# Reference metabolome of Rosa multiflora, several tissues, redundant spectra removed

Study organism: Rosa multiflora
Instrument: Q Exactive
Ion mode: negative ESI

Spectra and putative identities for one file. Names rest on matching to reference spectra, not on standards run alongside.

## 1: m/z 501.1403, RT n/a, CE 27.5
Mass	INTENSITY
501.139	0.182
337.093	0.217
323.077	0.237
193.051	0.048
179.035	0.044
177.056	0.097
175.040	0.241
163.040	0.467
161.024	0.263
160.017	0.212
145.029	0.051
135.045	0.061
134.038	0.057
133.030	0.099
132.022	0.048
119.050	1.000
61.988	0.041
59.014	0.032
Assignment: The ion is C25H25O11-. Confidence 1.00.
Peak assignments: 501.139 precursor; 337.093 C16H17O8-; 323.077 C15H15O8-; 193.051 C10H9O4-; 179.035 C9H7O4-; 177.056 C10H9O3-; 175.040 C10H7O3-; 163.040 C9H7O3-; 161.024 C9H5O3-; 145.029 C9H5O2-; 135.045 C8H7O2-; 133.030 C8H5O2-; 119.050 C8H7O-

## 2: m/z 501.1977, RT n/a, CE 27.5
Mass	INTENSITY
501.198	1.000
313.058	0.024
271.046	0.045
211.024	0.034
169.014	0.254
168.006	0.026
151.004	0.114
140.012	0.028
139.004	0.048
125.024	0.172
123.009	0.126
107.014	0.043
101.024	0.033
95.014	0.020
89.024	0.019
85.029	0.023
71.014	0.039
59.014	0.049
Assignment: The ion is C23H33O12-. Confidence 1.00.
Peak assignments: 501.198 precursor; 313.058 C13H13O9-; 271.046 C11H11O8-; 211.024 C9H7O6-; 169.014 C7H5O5-; 168.006 C7H4O5-•; 140.012 C6H4O4-•; 125.024 C6H5O3-; 101.024 C4H5O3-; 95.014 C5H3O2-; 89.024 C3H5O3-; 85.029 C4H5O2-; 71.014 C3H3O2-; 59.014 C2H3O2-

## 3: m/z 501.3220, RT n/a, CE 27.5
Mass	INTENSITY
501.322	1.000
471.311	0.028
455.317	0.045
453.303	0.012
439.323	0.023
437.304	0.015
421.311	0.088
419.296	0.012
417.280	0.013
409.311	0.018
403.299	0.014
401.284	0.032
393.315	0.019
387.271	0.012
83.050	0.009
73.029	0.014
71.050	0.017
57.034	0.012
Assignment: The ion is C30H45O6-. Likely class: Prenol lipids. Confidence 1.00.
Peak assignments: 501.322 precursor; 471.311 C29H43O5-; 455.317 C29H43O4-; 453.303 C29H41O4-; 439.323 C29H43O3-; 421.311 C29H41O2-; 419.296 C29H39O2-; 417.280 C29H37O2-; 409.311 C28H41O2-; 83.050 C5H7O-; 73.029 C3H5O2-; 71.050 C4H7O-; 57.034 C3H5O-

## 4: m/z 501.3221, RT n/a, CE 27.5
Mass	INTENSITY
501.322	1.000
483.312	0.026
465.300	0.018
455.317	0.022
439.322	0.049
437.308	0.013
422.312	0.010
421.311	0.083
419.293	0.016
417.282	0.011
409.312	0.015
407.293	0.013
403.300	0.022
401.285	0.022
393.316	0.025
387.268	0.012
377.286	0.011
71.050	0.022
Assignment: The ion is C30H45O6-. Likely class: Prenol lipids. Confidence 1.00.
Peak assignments: 501.322 precursor; 483.312 C30H43O5-; 455.317 C29H43O4-; 439.322 C29H43O3-; 437.308 C29H41O3-; 421.311 C29H41O2-; 417.282 C29H37O2-; 409.312 C28H41O2-; 401.285 C29H37O-; 393.316 C28H41O-; 377.286 C27H37O-; 71.050 C4H7O-

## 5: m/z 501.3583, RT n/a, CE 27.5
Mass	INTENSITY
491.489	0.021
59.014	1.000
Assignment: The ion is C31H49O5-. Confidence 0.92.
Peak assignments: 59.014 C2H3O2-

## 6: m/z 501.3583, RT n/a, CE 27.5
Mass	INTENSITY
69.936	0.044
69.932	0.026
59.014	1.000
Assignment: The ion is C31H49O5-. Confidence 0.90.
Peak assignments: 59.014 C2H3O2-

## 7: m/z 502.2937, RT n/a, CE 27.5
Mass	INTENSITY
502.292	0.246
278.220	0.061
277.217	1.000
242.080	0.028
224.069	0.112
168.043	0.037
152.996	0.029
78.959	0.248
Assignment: Ion C25H45NO7P-, likely [M-H]- of C25H46NO7P; structure open. Likely class: Glycerophospholipids. Confidence 0.99.
Structure candidates for C25H46NO7P [M-H]-, most likely first: 43% CCC=CCC=CCC=CCCCCCCCC(=O)OCC(O)COP(=O)(O)OCCN(C)C; 57% other
Peak assignments: 502.292 precursor; 277.217 C18H29O2-; 224.069 C7H15NO5P-; 78.959 O3P-

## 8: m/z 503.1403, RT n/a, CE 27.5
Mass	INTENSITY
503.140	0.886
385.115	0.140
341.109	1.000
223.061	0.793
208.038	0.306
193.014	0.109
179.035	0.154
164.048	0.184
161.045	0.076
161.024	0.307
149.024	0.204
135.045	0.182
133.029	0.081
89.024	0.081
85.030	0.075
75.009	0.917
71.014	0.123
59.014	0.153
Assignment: The ion is C21H27O14-. Confidence 0.99.
Peak assignments: 503.140 precursor; 385.115 C17H21O10-; 341.109 C12H21O11-; 223.061 C11H11O5-; 208.038 C10H8O5-•; 193.014 C9H5O5-; 179.035 C9H7O4-; 164.048 C9H8O3-•; 161.024 C9H5O3-; 149.024 C8H5O3-; 135.045 C8H7O2-; 133.029 C8H5O2-; 89.024 C3H5O3-; 85.030 C4H5O2-; 75.009 C2H3O3-; 71.014 C3H3O2-; 59.014 C2H3O2-

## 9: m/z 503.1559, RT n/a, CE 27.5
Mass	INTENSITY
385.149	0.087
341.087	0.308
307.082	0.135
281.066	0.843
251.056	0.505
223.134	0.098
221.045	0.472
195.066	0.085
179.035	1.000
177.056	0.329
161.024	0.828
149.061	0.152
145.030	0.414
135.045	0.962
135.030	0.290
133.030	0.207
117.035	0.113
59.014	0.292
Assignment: Ion C25H27O11-, likely [M-H]- of C25H28O11; structure open. Confidence 0.97.
Peak assignments: 341.087 C15H17O9-; 307.082 C15H15O7-; 281.066 C13H13O7-; 251.056 C12H11O6-; 223.134 C13H19O3-; 221.045 C11H9O5-; 195.066 C10H11O4-; 179.035 C9H7O4-; 177.056 C10H9O3-; 161.024 C9H5O3-; 149.061 C9H9O2-; 145.030 C9H5O2-; 135.045 C8H7O2-; 135.030 C4H7O5-; 133.030 C8H5O2-; 117.035 C8H5O-; 59.014 C2H3O2-

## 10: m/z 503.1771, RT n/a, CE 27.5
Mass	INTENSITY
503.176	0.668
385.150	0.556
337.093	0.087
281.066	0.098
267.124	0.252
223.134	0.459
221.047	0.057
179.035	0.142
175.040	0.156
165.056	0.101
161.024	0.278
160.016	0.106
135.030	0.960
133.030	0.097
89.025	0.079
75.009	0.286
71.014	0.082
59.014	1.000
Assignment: The ion is C22H31O13-. Confidence 0.96.
Peak assignments: 503.176 precursor; 385.150 C18H25O9-; 337.093 C16H17O8-; 281.066 C13H13O7-; 267.124 C14H19O5-; 223.134 C13H19O3-; 221.047 C11H9O5-; 179.035 C9H7O4-; 175.040 C10H7O3-; 165.056 C9H9O3-; 161.024 C9H5O3-; 135.030 C4H7O5-; 133.030 C8H5O2-; 89.025 C3H5O3-; 75.009 C2H3O3-; 71.014 C3H3O2-; 59.014 C2H3O2-

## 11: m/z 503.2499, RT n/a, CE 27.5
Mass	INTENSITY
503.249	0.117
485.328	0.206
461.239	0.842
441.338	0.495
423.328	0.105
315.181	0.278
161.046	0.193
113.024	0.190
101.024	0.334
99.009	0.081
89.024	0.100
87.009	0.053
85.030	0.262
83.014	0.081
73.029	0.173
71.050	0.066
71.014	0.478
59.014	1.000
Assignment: Ion C24H39O11-, likely [M-H]- of C24H40O11; structure open. Confidence 0.96.
Peak assignments: 503.249 precursor; 461.239 C22H37O10-; 315.181 C16H27O6-; 161.046 C6H9O5-; 113.024 C5H5O3-; 101.024 C4H5O3-; 99.009 C4H3O3-; 89.024 C3H5O3-; 87.009 C3H3O3-; 85.030 C4H5O2-; 83.014 C4H3O2-; 73.029 C3H5O2-; 71.050 C4H7O-; 71.014 C3H3O2-; 59.014 C2H3O2-

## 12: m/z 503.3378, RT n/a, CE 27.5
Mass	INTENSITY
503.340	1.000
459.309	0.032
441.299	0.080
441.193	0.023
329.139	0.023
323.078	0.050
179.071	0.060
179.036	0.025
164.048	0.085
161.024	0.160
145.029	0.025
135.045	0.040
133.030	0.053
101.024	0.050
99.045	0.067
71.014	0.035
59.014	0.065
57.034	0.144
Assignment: The ion is C30H47O6-. Confidence 0.96.
Peak assignments: 503.340 precursor; 179.071 C10H11O3-; 179.036 C9H7O4-; 164.048 C9H8O3-•; 161.024 C9H5O3-; 145.029 C9H5O2-; 135.045 C8H7O2-; 133.030 C8H5O2-; 101.024 C4H5O3-; 99.045 C5H7O2-; 71.014 C3H3O2-; 59.014 C2H3O2-; 57.034 C3H5O-

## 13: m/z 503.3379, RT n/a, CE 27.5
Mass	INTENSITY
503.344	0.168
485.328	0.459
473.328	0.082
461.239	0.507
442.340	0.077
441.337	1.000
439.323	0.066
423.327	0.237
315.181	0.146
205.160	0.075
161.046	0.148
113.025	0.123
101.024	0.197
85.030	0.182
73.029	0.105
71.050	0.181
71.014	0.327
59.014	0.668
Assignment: The ion is C30H47O6-. Confidence 1.00.
Peak assignments: 503.344 precursor; 485.328 C30H45O5-; 473.328 C29H45O5-; 441.337 C29H45O3-; 439.323 C29H43O3-; 423.327 C29H43O2-; 315.181 C16H27O6-; 205.160 C14H21O-; 161.046 C6H9O5-; 113.025 C5H5O3-; 101.024 C4H5O3-; 85.030 C4H5O2-; 73.029 C3H5O2-; 71.050 C4H7O-; 71.014 C3H3O2-; 59.014 C2H3O2-

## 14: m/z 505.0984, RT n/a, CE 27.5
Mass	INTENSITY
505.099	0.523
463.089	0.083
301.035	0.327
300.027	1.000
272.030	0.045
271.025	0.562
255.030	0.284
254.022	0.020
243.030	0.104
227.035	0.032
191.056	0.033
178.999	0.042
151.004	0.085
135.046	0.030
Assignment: [M-H]- of Quercetin-3-O-glucosyl-6''-acetate (C23H22O13); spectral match. CC(=O)OCC1OC(Oc2c(-c3ccc(O)c(O)c3)oc3cc(O)cc(O)c3c2=O)C(O)C(O)C1O Regioisomers cannot be ruled out by MS2. (Phenylpropanoids and polyketides / Flavonoids).
Peak assignments: 505.099 precursor; 300.027 C15H8O7-•; 243.030 C13H7O5-; 227.035 C13H7O4-

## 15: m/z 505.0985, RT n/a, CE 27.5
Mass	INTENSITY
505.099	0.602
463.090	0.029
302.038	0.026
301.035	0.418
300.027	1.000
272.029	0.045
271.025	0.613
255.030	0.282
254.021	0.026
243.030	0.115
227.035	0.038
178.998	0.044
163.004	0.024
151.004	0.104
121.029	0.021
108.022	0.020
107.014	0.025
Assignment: C23H22O13, seen as [M-H]-. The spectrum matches Quercetin-3-O-glucosyl-6''-acetate, CC(=O)OCC1OC(Oc2c(-c3ccc(O)c(O)c3)oc3cc(O)cc(O)c3c2=O)C(O)C(O)C1O (MSI level 2). Stereochemistry is not determined. Belongs to Phenylpropanoids and polyketides > Flavonoids.
Peak assignments: 505.099 precursor; 300.027 C15H8O7-•; 243.030 C13H7O5-; 227.035 C13H7O4-; 121.029 C7H5O2-

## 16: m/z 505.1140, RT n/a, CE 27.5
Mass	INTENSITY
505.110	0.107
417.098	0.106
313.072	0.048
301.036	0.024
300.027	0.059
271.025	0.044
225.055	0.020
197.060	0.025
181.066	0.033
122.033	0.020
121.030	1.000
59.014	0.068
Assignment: Best ion formula, uncertain: C27H21O10-. Confidence 0.66.
Peak assignments: 505.110 precursor; 417.098 C24H17O7-; 313.072 C17H13O6-; 121.030 C7H5O2-; 59.014 C2H3O2-

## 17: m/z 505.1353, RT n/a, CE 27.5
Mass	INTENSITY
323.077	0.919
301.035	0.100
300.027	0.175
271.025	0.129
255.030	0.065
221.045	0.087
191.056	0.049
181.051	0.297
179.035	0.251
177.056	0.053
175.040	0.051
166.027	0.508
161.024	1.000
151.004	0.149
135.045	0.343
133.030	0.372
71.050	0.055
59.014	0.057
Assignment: The ion is C24H25O12-. Confidence 1.00.
Peak assignments: 323.077 C15H15O8-; 301.035 C15H9O7-; 300.027 C15H8O7-•; 221.045 C11H9O5-; 191.056 C7H11O6-; 181.051 C9H9O4-; 179.035 C9H7O4-; 177.056 C10H9O3-; 175.040 C10H7O3-; 166.027 C8H6O4-•; 161.024 C9H5O3-; 135.045 C8H7O2-; 133.030 C8H5O2-; 71.050 C4H7O-; 59.014 C2H3O2-

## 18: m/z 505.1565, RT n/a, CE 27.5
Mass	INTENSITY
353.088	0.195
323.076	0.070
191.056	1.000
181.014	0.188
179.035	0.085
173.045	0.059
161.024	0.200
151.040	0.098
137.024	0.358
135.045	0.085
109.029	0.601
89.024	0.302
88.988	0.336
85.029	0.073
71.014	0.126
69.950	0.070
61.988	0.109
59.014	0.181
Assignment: The ion is C21H29O14-. Confidence 0.98.
Peak assignments: 353.088 C16H17O9-; 191.056 C7H11O6-; 181.014 C8H5O5-; 179.035 C9H7O4-; 173.045 C7H9O5-; 161.024 C9H5O3-; 151.040 C8H7O3-; 137.024 C7H5O3-; 135.045 C8H7O2-; 109.029 C6H5O2-; 89.024 C3H5O3-; 88.988 C2HO4-; 85.029 C4H5O2-; 71.014 C3H3O2-; 59.014 C2H3O2-

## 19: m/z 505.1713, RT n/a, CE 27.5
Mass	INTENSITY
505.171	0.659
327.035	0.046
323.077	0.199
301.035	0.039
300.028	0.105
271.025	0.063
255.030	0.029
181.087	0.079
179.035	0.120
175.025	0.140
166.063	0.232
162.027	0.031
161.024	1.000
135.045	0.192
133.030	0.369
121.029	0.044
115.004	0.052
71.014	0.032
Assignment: Ion C25H29O11-, likely [M-H]- of C25H30O11; structure open. Confidence 0.99.
Structure candidates for C25H30O11 [M-H]-, most likely first: 19% COc1cc(CCCO)ccc1OC1OC(COC(=O)C=Cc2ccc(O)c(O)c2)C(O)C(O)C1O (in silico); 81% other
Peak assignments: 505.171 precursor; 327.035 C13H11O10-; 323.077 C15H15O8-; 300.028 C15H8O7-•; 181.087 C10H13O3-; 179.035 C9H7O4-; 175.025 C6H7O6-; 166.063 C9H10O3-•; 161.024 C9H5O3-; 135.045 C8H7O2-; 133.030 C8H5O2-; 121.029 C7H5O2-; 115.004 C4H3O4-

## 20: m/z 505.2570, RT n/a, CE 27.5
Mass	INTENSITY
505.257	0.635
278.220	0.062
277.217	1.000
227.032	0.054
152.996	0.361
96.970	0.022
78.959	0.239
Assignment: [M-H]- of LPG 18:3, C24H43O9P (rule-based lipid annotation). The chain is known only by its carbons and double bonds.
Peak assignments: 505.257 precursor; 277.217 C18H29O2-; 152.996 C3H6O5P-; 78.959 O3P-

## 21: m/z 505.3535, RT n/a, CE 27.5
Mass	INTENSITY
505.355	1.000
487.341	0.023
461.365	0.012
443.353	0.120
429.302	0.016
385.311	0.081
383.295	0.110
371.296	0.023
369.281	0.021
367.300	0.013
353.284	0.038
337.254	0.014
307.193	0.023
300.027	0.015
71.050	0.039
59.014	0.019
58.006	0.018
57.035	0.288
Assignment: The ion is C30H49O6-. Confidence 1.00.
Peak assignments: 505.355 precursor; 461.365 C29H49O4-; 443.353 C29H47O3-; 429.302 C27H41O4-; 385.311 C26H41O2-; 383.295 C26H39O2-; 371.296 C25H39O2-; 369.281 C25H37O2-; 367.300 C26H39O-; 307.193 C18H27O4-; 71.050 C4H7O-; 59.014 C2H3O2-; 57.035 C3H5O-

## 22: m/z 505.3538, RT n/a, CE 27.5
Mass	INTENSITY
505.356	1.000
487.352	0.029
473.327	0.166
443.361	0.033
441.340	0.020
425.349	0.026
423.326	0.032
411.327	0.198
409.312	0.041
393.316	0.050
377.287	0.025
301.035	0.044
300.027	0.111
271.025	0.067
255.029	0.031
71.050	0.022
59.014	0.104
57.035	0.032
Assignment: The ion is C30H49O6-. Confidence 0.97.
Peak assignments: 505.356 precursor; 473.327 C29H45O5-; 441.340 C29H45O3-; 411.327 C28H43O2-; 409.312 C28H41O2-; 393.316 C28H41O-; 71.050 C4H7O-; 59.014 C2H3O2-; 57.035 C3H5O-

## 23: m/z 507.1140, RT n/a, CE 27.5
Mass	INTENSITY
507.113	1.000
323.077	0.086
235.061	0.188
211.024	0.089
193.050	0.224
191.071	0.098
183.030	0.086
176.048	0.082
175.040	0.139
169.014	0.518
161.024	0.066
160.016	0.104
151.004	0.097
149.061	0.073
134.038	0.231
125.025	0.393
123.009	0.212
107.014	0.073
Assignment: Ion C23H23O13-, likely [M-H]- of C23H24O13; structure open. Confidence 0.94.
Peak assignments: 507.113 precursor; 235.061 C12H11O5-; 193.050 C10H9O4-; 191.071 C11H11O3-; 183.030 C8H7O5-; 176.048 C10H8O3-•; 175.040 C10H7O3-; 169.014 C7H5O5-; 161.024 C9H5O3-; 149.061 C9H9O2-; 134.038 C8H6O2-•; 125.025 C6H5O3-

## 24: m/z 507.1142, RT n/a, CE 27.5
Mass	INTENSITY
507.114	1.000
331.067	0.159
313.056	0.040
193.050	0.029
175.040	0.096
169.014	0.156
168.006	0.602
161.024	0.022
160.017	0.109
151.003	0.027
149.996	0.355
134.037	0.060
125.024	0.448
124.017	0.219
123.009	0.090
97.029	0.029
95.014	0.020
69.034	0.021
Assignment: Ion C23H23O13-, likely [M-H]- of C23H24O13; structure open. Confidence 0.99.
Peak assignments: 507.114 precursor; 331.067 C13H15O10-; 313.056 C13H13O9-; 193.050 C10H9O4-; 175.040 C10H7O3-; 169.014 C7H5O5-; 168.006 C7H4O5-•; 125.024 C6H5O3-; 124.017 C6H4O3-•; 97.029 C5H5O2-

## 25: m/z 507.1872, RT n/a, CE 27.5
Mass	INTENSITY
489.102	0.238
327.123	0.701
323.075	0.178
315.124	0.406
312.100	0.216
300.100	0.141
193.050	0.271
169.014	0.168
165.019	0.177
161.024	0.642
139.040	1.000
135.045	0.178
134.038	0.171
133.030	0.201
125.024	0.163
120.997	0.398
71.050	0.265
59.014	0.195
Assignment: Ion C25H31O11-, likely [M-H]- of C25H32O11; structure open. Confidence 0.99.
Peak assignments: 327.123 C19H19O5-; 315.124 C18H19O5-; 312.100 C18H16O5-•; 193.050 C10H9O4-; 169.014 C7H5O5-; 165.019 C8H5O4-; 161.024 C9H5O3-; 139.040 C7H7O3-; 135.045 C8H7O2-; 134.038 C8H6O2-•; 133.030 C8H5O2-; 125.024 C6H5O3-; 71.050 C4H7O-; 59.014 C2H3O2-

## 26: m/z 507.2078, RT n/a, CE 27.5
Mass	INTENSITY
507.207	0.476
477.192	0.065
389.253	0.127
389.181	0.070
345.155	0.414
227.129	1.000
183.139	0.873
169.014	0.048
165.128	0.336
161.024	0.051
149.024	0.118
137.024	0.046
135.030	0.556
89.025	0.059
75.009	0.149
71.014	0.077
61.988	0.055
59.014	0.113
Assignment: The ion is C22H35O13-. Confidence 0.96.
Peak assignments: 507.207 precursor; 389.181 C18H29O9-; 345.155 C16H25O8-; 227.129 C12H19O4-; 183.139 C11H19O2-; 169.014 C7H5O5-; 165.128 C11H17O-; 161.024 C9H5O3-; 149.024 C8H5O3-; 137.024 C7H5O3-; 135.030 C4H7O5-; 89.025 C3H5O3-; 75.009 C2H3O3-; 71.014 C3H3O2-; 59.014 C2H3O2-

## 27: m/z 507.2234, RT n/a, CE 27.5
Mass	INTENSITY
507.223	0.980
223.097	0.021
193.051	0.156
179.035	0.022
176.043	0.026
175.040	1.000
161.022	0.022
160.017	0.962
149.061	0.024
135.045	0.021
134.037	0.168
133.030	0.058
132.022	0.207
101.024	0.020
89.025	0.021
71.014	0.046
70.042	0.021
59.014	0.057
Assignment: Ion C26H35O10-, likely [M-H]- of C26H36O10; structure open. Likely class: Cinnamic acids and derivatives. Confidence 0.99.
Peak assignments: 507.223 precursor; 193.051 C10H9O4-; 175.040 C10H7O3-; 134.037 C8H6O2-•; 133.030 C8H5O2-; 71.014 C3H3O2-; 59.014 C2H3O2-

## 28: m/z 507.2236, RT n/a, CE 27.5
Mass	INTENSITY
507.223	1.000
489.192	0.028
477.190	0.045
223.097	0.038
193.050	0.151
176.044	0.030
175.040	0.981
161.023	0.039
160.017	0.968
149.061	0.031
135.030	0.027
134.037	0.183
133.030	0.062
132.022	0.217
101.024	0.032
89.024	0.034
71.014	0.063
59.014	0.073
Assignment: Ion C26H35O10-, likely [M-H]- of C26H36O10; structure open. Likely class: Cinnamic acids and derivatives. Confidence 0.99.
Peak assignments: 507.223 precursor; 193.050 C10H9O4-; 175.040 C10H7O3-; 134.037 C8H6O2-•; 133.030 C8H5O2-; 71.014 C3H3O2-; 59.014 C2H3O2-

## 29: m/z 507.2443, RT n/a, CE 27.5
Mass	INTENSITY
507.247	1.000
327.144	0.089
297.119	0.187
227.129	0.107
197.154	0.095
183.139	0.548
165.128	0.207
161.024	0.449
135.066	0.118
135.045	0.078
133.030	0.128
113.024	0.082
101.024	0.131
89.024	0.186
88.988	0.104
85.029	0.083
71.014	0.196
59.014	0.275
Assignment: Ion C23H39O12-, likely [M-H]- of C23H40O12; structure open. Confidence 0.97.
Peak assignments: 507.247 precursor; 297.119 C11H21O9-; 227.129 C12H19O4-; 197.154 C12H21O2-; 183.139 C11H19O2-; 165.128 C11H17O-; 161.024 C9H5O3-; 135.066 C5H11O4-; 135.045 C8H7O2-; 133.030 C8H5O2-; 113.024 C5H5O3-; 101.024 C4H5O3-; 89.024 C3H5O3-; 88.988 C2HO4-; 85.029 C4H5O2-; 71.014 C3H3O2-; 59.014 C2H3O2-
